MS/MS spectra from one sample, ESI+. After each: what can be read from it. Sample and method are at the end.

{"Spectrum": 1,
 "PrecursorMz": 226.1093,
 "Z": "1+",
 "ions": [[126.056, 100, "C6H8NO2+"], [226.109, 52, "precursor"], [127.040, 34, "C6H7O3+"], [208.098, 13, "C11H14NO3+"], [128.941, 9], [175.042, 9], [82.066, 7, "C5H8N+"], [190.085, 6], [185.061, 5]]}
-> Likely formula C11H15NO4 ([M+H]+, ion C11H16NO4+). tR 0.6 min.
Candidates for C11H15NO4 [M+H]+, with the chance of each: 5-(3-hydroxy-2-methyl-4-oxo-1-pyridinyl)pentanoic acid, Cc1c(O)c(=O)ccn1CCCCC(=O)O 22%; none of these 78%

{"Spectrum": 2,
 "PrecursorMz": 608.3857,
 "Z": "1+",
 "ions": [[133.087, 100, "C6H13O3+"], [89.061, 63, "C4H9O2+"], [177.113, 27, "C8H17O4+"], [591.356, 24], [87.044, 11, "C4H7O2+"], [221.141, 9, "C10H21O5+"], [309.192, 8, "C14H29O7+"], [265.165, 7, "C12H25O6+"], [134.089, 7], [131.071, 6, "C6H11O3+"], [178.117, 6], [175.092, 5], [321.143, 5], [608.382, 5]]}
-> Ion formula C26H58NO14+; adduct and structure open. Likely class: Organooxygen compounds. tR 3.4 min.

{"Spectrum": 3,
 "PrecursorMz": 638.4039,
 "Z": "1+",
 "ions": [[134.061, 100, "C8H8NO+"], [152.072, 81, "C8H10NO2+"], [153.076, 10], [135.067, 8], [133.090, 5], [116.050, 5, "C8H6N+"], [205.159, 5, "C14H21O+"], [231.140, 5, "C15H19O2+"], [469.341, 4]]}
-> Likely formula C38H55NO7 ([M+H]+, ion C38H56NO7+). Likely class: Prenol lipids. tR 6.5 min.
Candidates for C38H55NO7 [M+H]+, with the chance of each: CNc1ccccc1C(=O)OC1CC2(C)C(O)CC3(C)C(C(=O)CC4C5(C)CCC(O)C(C)(CO)C5CCC43C)C2CC1(C)C=O 44%; CNc1ccccc1C(=O)OC1CC2(C)C(O)CC3(C)C4(C)CCC5C(C)(CO)C(O)CCC5(C)C4CC4OC43C2CC1(C)C=O 18%; none of these 38%

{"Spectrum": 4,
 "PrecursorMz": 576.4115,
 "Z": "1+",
 "ions": [[301.142, 100], [133.088, 45, "C6H13O3+"], [277.215, 38], [573.334, 38], [89.063, 30], [165.092, 28, "C10H13O2+"], [573.582, 24], [302.145, 17], [147.083, 16, "C10H11O+"], [573.831, 16], [559.385, 16, "C30H55O9+"], [209.122, 15], [233.191, 14, "C16H25O+"], [177.135, 13]]}
-> Ion formula C30H58NO9+; adduct and structure open. tR 6.7 min.

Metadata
Organism: Homo sapiens
Acquired on: maXis
Preparation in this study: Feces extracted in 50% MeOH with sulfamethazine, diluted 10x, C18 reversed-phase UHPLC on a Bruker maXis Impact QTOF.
Sample metadata: material: feces; treatment: no buffer; clinical group: HIV infection with opioid and methamphetamine addiction; extract: 50% methanol; method: C18 RP-UHPLC, Bruker maXis Impact
Project: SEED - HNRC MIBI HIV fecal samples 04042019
